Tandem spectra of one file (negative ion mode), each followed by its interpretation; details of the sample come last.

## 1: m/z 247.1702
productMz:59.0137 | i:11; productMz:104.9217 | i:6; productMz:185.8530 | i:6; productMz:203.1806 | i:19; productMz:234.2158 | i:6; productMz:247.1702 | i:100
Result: Composition C16H23O2-; not identified further. (p = 0.98). Retention 540 s. Energy setting: 40.
Peak formulas, by exact mass: 247.1702 C16H23O2- precursor; 203.1806 C15H23-; 59.0137 C2H3O2-

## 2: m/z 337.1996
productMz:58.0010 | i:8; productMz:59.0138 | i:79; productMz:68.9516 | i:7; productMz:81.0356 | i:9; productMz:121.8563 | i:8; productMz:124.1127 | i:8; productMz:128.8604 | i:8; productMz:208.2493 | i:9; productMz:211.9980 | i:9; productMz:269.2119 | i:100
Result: Composition C17H30NaO5-; not identified further. Another ion of the same compound would help confirm this. (p = 0.90). Retention 553 s. Energy setting: 40.
Peak formulas, by exact mass: 269.2119 C16H29O3-; 81.0356 C5H5O-; 59.0138 C2H3O2-

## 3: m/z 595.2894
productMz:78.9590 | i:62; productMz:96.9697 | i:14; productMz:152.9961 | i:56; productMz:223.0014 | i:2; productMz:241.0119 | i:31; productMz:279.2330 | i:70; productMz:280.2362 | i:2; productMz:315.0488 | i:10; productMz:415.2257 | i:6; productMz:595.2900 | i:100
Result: Lipid: LPI 18:2 (C27H49O12P, [M-H]-). Retention 567 s. Energy setting: 40.
Peak formulas, by exact mass: 595.2900 C27H48O12P- precursor; 415.2257 C21H36O6P-; 315.0488 C9H16O10P-; 279.2330 C18H31O2-; 241.0119 C6H10O8P-; 152.9961 C3H6O5P-; 96.9697 H2O4P-; 78.9590 O3P-

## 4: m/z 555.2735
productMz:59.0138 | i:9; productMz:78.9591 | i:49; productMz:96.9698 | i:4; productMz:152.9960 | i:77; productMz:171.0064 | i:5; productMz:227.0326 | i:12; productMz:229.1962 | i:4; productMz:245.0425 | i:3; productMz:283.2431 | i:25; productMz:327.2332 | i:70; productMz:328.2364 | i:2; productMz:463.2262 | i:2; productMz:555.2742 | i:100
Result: Level 3: LPG 22:6 | C28H45O9P | [M-H]-. Retention 568 s. Energy setting: 40.
Peak formulas, by exact mass: 555.2742 C28H44O9P- precursor; 327.2332 C22H31O2-; 283.2431 C21H31-; 245.0425 C6H14O8P-; 229.1962 C17H25-; 227.0326 C6H12O7P-; 171.0064 C3H8O6P-; 152.9960 C3H6O5P-; 96.9698 H2O4P-; 78.9591 O3P-; 59.0138 C2H3O2-

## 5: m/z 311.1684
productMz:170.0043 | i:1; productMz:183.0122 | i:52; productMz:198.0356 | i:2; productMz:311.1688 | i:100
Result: Composition C17H27O3S-; not identified further. Likely class: Benzene and substituted derivatives. (p = 1.00). Retention 551 s. Energy setting: 40.
Peak formulas, by exact mass: 311.1688 C17H27O3S- precursor; 183.0122 C8H7O3S-

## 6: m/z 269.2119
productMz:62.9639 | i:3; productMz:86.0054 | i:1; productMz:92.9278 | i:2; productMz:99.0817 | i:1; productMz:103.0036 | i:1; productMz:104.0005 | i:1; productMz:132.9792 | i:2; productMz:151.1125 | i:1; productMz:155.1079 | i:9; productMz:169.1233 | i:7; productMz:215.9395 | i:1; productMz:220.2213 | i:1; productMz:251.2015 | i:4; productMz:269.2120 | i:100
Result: Composition C16H29O3-; not identified further. (p = 0.96). Retention 508 s. Energy setting: 40.
Peak formulas, by exact mass: 269.2120 C16H29O3- precursor; 251.2015 C16H27O2-; 169.1233 C10H17O2-; 155.1079 C9H15O2-; 151.1125 C10H15O-; 99.0817 C6H11O-

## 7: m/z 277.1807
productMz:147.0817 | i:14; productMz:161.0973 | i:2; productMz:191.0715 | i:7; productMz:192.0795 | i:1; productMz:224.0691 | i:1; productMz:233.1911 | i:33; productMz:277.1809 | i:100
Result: C17H25O3-; most likely C17H26O3 as [M-H]-. No structure assigned. Likely class: Benzene and substituted derivatives. (p = 1.00). Retention 532 s. Energy setting: 40.
Peak formulas, by exact mass: 277.1809 C17H25O3- precursor; 233.1911 C16H25O-; 191.0715 C11H11O3-; 161.0973 C11H13O-; 147.0817 C10H11O-

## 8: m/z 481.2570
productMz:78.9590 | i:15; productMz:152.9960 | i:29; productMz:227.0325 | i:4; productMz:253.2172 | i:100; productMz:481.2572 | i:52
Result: Lipid: LPG 16:1 (C22H43O9P, [M-H]-). Retention 560 s. Energy setting: 40.
Peak formulas, by exact mass: 481.2572 C22H42O9P- precursor; 253.2172 C16H29O2-; 227.0325 C6H12O7P-; 152.9960 C3H6O5P-; 78.9590 O3P-

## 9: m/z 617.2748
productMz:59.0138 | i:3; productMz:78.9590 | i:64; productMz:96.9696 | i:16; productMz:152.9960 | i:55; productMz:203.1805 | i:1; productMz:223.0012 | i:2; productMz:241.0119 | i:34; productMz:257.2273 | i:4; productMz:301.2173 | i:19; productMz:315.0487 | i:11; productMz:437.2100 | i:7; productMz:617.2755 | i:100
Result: Fragments are those of a lysophosphatidylinositol. Mass fits LPI 20:5, C29H47O12P, as [M-H]-. Retention 552 s. Energy setting: 40.
Peak formulas, by exact mass: 617.2755 C29H46O12P- precursor; 437.2100 C23H34O6P-; 315.0487 C9H16O10P-; 301.2173 C20H29O2-; 257.2273 C19H29-; 241.0119 C6H10O8P-; 152.9960 C3H6O5P-; 96.9696 H2O4P-; 78.9590 O3P-; 59.0138 C2H3O2-

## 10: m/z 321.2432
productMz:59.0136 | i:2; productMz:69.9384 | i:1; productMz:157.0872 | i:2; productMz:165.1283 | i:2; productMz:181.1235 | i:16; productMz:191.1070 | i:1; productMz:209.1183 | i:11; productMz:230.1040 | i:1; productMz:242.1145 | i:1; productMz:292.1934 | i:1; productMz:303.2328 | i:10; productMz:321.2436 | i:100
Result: C20H34O3, [M-H]-: FA 20:3;O or an isomer (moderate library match). Class: fatty acid. Retention 551 s. Energy setting: 40.
Peak formulas, by exact mass: 321.2436 C20H33O3- precursor; 303.2328 C20H31O2-; 209.1183 C12H17O3-; 191.1070 C12H15O2-; 181.1235 C11H17O2-; 165.1283 C11H17O-; 59.0136 C2H3O2-

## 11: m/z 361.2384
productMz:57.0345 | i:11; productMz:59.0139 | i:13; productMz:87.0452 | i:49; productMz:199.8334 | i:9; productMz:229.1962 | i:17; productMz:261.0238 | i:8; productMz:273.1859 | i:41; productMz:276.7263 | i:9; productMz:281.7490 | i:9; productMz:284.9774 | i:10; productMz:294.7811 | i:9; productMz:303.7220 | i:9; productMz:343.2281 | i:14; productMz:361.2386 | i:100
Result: [M-H]- of C22H34O4. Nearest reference: FA 22:5;O2; the fit is partial. Class: fatty acid. Retention 509 s. Energy setting: 40.
Peak formulas, by exact mass: 361.2386 C22H33O4- precursor; 343.2281 C22H31O3-; 273.1859 C18H25O2-; 229.1962 C17H25-; 87.0452 C4H7O2-; 59.0139 C2H3O2-; 57.0345 C3H5O-

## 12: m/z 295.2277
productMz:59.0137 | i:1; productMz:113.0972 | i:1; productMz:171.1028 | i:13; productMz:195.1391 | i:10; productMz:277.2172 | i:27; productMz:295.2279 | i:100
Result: Composition C18H31O3-; not identified further. Likely class: Fatty Acyls. (p = 1.00). Retention 532 s. Energy setting: 40.
Peak formulas, by exact mass: 295.2279 C18H31O3- precursor; 277.2172 C18H29O2-; 195.1391 C12H19O2-; 171.1028 C9H15O3-; 113.0972 C7H13O-; 59.0137 C2H3O2-

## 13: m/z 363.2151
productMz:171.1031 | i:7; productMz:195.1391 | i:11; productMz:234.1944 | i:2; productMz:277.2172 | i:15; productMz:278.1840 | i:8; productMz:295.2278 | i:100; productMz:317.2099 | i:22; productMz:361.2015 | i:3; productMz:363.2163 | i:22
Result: Composition C19H32NaO5-; not identified further. Likely class: Fatty Acyls. Another ion of the same compound would help confirm this. (p = 0.98). Retention 532 s. Energy setting: 40.
Peak formulas, by exact mass: 363.2163 C19H32NaO5- precursor; 317.2099 C18H30NaO3-; 295.2278 C18H31O3-; 277.2172 C18H29O2-; 195.1391 C12H19O2-; 171.1031 C9H15O3-

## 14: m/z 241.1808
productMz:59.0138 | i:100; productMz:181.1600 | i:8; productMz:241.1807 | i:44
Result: C14H25O3-; most likely C14H26O3 as [M-H]-. No structure assigned. (p = 0.99). Retention 517 s. Energy setting: 40.
Peak formulas, by exact mass: 241.1807 C14H25O3- precursor; 181.1600 C12H21O-; 59.0138 C2H3O2-

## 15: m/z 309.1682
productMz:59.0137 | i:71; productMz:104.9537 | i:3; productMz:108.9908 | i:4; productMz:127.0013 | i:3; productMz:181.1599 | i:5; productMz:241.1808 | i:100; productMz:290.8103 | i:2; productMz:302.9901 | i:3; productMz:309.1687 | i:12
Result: Composition C15H26NaO5-; not identified further. Another ion of the same compound would help confirm this. (p = 0.98). Retention 518 s. Energy setting: 40.
Peak formulas, by exact mass: 309.1687 C15H26NaO5- precursor; 241.1808 C14H25O3-; 181.1599 C12H21O-; 108.9908 C3H2NaO3-; 59.0137 C2H3O2-

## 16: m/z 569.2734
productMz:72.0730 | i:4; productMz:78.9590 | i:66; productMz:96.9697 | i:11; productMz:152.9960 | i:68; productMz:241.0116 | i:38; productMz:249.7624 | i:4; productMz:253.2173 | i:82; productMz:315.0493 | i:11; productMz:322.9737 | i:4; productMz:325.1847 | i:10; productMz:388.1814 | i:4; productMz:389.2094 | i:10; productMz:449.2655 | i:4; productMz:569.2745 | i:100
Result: Fragments are those of a lysophosphatidylinositol. Mass fits LPI 16:1, C25H47O12P, as [M-H]-. Retention 559 s. Energy setting: 40.
Peak formulas, by exact mass: 569.2745 C25H46O12P- precursor; 389.2094 C19H34O6P-; 315.0493 C9H16O10P-; 253.2173 C16H29O2-; 241.0116 C6H10O8P-; 152.9960 C3H6O5P-; 96.9697 H2O4P-; 78.9590 O3P-

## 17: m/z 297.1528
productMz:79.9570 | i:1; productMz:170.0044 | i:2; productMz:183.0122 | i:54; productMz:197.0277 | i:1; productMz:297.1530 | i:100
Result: Composition C16H25O3S-; not identified further. Likely class: Benzene and substituted derivatives. (p = 1.00). Retention 531 s. Energy setting: 40.
Peak formulas, by exact mass: 297.1530 C16H25O3S- precursor; 183.0122 C8H7O3S-

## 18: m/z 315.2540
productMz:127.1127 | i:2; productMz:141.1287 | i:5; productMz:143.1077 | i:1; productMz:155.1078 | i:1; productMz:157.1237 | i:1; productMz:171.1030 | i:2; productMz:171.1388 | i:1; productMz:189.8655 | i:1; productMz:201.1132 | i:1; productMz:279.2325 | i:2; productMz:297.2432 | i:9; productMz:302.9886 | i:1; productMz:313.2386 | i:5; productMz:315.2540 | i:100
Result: Neutral formula C18H36O4 ([M-H]-); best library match 9,10-Dihydroxystearic acid, SMILES CCCCCCCCC(O)C(O)CCCCCCCC(=O)O. Chain isomers are possible. Class: Fatty Acyls. Retention 523 s. Energy setting: 40.
Peak formulas, by exact mass: 315.2540 C18H35O4- precursor; 297.2432 C18H33O3-; 279.2325 C18H31O2-; 201.1132 C10H17O4-; 171.1388 C10H19O2-; 171.1030 C9H15O3-; 155.1078 C9H15O2-; 141.1287 C9H17O-; 127.1127 C8H15O-

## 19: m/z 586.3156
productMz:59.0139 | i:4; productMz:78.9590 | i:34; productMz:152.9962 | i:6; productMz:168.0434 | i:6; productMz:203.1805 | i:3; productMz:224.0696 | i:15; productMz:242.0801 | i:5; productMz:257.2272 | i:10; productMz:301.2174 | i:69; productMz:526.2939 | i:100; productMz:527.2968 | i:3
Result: Fragments are those of a lysophosphatidylcholine. Mass fits LPC 20:5, C28H48NO7P, as [M+HCOO]-. Retention 567 s. Energy setting: 40.
Peak formulas, by exact mass: 526.2939 C27H45NO7P-; 301.2174 C20H29O2-; 257.2272 C19H29-; 242.0801 C7H17NO6P-; 224.0696 C7H15NO5P-; 168.0434 C4H11NO4P-; 152.9962 C3H6O5P-; 78.9590 O3P-; 59.0139 C2H3O2-

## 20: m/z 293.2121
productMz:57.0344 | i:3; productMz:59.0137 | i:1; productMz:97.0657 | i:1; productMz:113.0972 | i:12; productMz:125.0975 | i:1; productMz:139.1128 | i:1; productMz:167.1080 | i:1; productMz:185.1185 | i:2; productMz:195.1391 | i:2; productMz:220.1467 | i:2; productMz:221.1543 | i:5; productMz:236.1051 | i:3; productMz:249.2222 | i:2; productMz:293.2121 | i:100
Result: Tentative: FA 18:3;O (C18H30O3, [M-H]-). Compound class: fatty acid. Retention 536 s. Energy setting: 40.
Peak formulas, by exact mass: 293.2121 C18H29O3- precursor; 249.2222 C17H29O-; 221.1543 C14H21O2-; 220.1467 C14H20O2-•; 195.1391 C12H19O2-; 167.1080 C10H15O2-; 139.1128 C9H15O-; 113.0972 C7H13O-

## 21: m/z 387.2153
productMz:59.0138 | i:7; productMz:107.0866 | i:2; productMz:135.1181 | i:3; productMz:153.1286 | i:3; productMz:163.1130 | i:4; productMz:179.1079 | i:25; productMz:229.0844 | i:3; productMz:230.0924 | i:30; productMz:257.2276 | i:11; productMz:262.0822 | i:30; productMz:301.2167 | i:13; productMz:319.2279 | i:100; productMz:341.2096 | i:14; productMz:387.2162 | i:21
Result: Composition C21H32NaO5-; not identified further. Likely class: Fatty Acyls. Another ion of the same compound would help confirm this. (p = 0.98). Retention 543 s. Energy setting: 40.
Peak formulas, by exact mass: 387.2162 C21H32NaO5- precursor; 341.2096 C20H30NaO3-; 319.2279 C20H31O3-; 301.2167 C20H29O2-; 262.0822 C12H15NaO5-•; 257.2276 C19H29-; 230.0924 C12H15NaO3-•; 179.1079 C11H15O2-; 163.1130 C11H15O-; 59.0138 C2H3O2-

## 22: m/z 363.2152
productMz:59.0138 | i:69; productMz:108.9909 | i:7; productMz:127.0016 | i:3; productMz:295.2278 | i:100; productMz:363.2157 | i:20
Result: Composition C19H32NaO5-; not identified further. Another ion of the same compound would help confirm this. (p = 0.96). Retention 562 s. Energy setting: 40.
Peak formulas, by exact mass: 363.2157 C19H32NaO5- precursor; 295.2278 C18H31O3-; 108.9909 C3H2NaO3-; 59.0138 C2H3O2-

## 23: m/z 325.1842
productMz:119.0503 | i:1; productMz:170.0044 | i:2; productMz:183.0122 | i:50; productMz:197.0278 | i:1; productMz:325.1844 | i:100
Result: Composition C18H29O3S-; not identified further. Likely class: Benzene and substituted derivatives. (p = 1.00). Retention 562 s. Energy setting: 40.
Peak formulas, by exact mass: 325.1844 C18H29O3S- precursor; 183.0122 C8H7O3S-

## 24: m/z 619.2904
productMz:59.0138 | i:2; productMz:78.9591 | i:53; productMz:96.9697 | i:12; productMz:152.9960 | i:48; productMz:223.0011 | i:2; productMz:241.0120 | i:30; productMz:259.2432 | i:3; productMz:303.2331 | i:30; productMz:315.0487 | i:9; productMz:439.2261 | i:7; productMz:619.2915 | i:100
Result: Lipid: LPI 20:4 (C29H49O12P, [M-H]-). Retention 568 s. Energy setting: 40.
Peak formulas, by exact mass: 619.2915 C29H48O12P- precursor; 439.2261 C23H36O6P-; 315.0487 C9H16O10P-; 303.2331 C20H31O2-; 259.2432 C19H31-; 241.0120 C6H10O8P-; 152.9960 C3H6O5P-; 96.9697 H2O4P-; 78.9591 O3P-; 59.0138 C2H3O2-

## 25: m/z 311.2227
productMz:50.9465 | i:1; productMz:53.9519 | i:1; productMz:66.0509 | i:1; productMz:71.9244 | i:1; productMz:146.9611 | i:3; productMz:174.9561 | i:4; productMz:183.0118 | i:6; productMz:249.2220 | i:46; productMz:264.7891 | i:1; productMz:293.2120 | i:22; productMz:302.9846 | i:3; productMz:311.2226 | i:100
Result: Composition C18H31O4-; not identified further. Another ion of the same compound would help confirm this. (p = 0.97). Retention 516 s. Energy setting: 40.
Peak formulas, by exact mass: 311.2226 C18H31O4- precursor; 293.2120 C18H29O3-; 249.2220 C17H29O-

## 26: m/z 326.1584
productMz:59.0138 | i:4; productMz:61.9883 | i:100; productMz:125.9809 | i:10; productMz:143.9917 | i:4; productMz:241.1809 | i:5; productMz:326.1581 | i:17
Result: No annotation. Retention 519 s. Energy setting: 40.

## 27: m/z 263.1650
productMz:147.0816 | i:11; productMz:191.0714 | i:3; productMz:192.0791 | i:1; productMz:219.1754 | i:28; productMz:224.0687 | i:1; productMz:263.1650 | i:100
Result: C16H23O3-; most likely C16H24O3 as [M-H]-. No structure assigned. Likely class: Benzene and substituted derivatives. (p = 0.99). Retention 507 s. Energy setting: 40.
Peak formulas, by exact mass: 263.1650 C16H23O3- precursor; 219.1754 C15H23O-; 191.0714 C11H11O3-; 147.0816 C10H11O-
Chance of each structure for C16H24O3 [M-H]-: Cc1cc(C(C)(C)CC(C)(C)C)cc(C(=O)O)c1O 0.13; not listed 0.87

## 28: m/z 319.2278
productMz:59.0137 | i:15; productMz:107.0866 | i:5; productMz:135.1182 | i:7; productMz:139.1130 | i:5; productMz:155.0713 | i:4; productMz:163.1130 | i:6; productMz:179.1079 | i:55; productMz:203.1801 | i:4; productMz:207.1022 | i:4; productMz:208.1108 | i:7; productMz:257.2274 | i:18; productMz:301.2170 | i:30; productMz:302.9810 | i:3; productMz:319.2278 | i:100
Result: Lipid FA 20:4;O (C20H32O3, [M-H]-), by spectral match. Belongs to fatty acid. Retention 545 s. Energy setting: 40.
Peak formulas, by exact mass: 319.2278 C20H31O3- precursor; 301.2170 C20H29O2-; 257.2274 C19H29-; 208.1108 C12H16O3-•; 207.1022 C12H15O3-; 203.1801 C15H23-; 179.1079 C11H15O2-; 163.1130 C11H15O-; 139.1130 C9H15O-; 135.1182 C10H15-; 107.0866 C8H11-; 59.0137 C2H3O2-

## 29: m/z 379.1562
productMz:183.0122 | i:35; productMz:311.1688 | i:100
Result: C18H28NaO5S-; most likely C17H28O3S as [M-H+HCOONa]-. No structure assigned. Likely class: Benzene and substituted derivatives. Another ion of the same compound would help confirm this. (p = 0.93). Retention 549 s. Energy setting: 40.
Peak formulas, by exact mass: 311.1688 C17H27O3S-; 183.0122 C8H7O3S-

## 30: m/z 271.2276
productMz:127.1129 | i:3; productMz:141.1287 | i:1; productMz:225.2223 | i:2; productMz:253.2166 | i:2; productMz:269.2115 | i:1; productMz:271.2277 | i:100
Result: Composition C16H31O3-; not identified further. Likely class: Fatty Acyls. (p = 1.00). Retention 531 s. Energy setting: 40.
Peak formulas, by exact mass: 271.2277 C16H31O3- precursor; 253.2166 C16H29O2-; 225.2223 C15H29O-; 141.1287 C9H17O-; 127.1129 C8H15O-

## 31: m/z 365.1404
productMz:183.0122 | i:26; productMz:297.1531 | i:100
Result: C17H26NaO5S-; most likely C16H26O3S as [M-H+HCOONa]-. No structure assigned. Likely class: Benzene and substituted derivatives. Another ion of the same compound would help confirm this. (p = 0.93). Retention 533 s. Energy setting: 40.
Peak formulas, by exact mass: 297.1531 C16H25O3S-; 183.0122 C8H7O3S-

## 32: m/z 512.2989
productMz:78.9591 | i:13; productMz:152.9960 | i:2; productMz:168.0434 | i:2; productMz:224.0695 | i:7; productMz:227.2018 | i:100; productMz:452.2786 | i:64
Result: LPC 14:0, C22H46NO7P, [M+HCOO]-; lysophosphatidylcholine by its class-specific fragments. Branching and the place of the chain on the backbone are not determined. Retention 566 s. Energy setting: 40.
Peak formulas, by exact mass: 452.2786 C21H43NO7P-; 227.2018 C14H27O2-; 224.0695 C7H15NO5P-; 78.9591 O3P-

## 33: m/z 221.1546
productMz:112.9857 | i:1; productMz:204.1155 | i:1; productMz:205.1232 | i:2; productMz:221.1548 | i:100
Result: Composition C14H21O2-; not identified further. Possibly formed in the source. (p = 1.00). Retention 536 s. Energy setting: 40.
Peak formulas, by exact mass: 221.1548 C14H21O2- precursor; 205.1232 C13H17O2-

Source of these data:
Organism or sample type: Mus musculus
MS platform: Thermo Q Exactive HF hybrid Orbitrap
This injection: treatment: cold exposure 4 C; genotype: wild type; material: brown adipose tissue; time: 2 days; method: negative mode, BEH C18
Data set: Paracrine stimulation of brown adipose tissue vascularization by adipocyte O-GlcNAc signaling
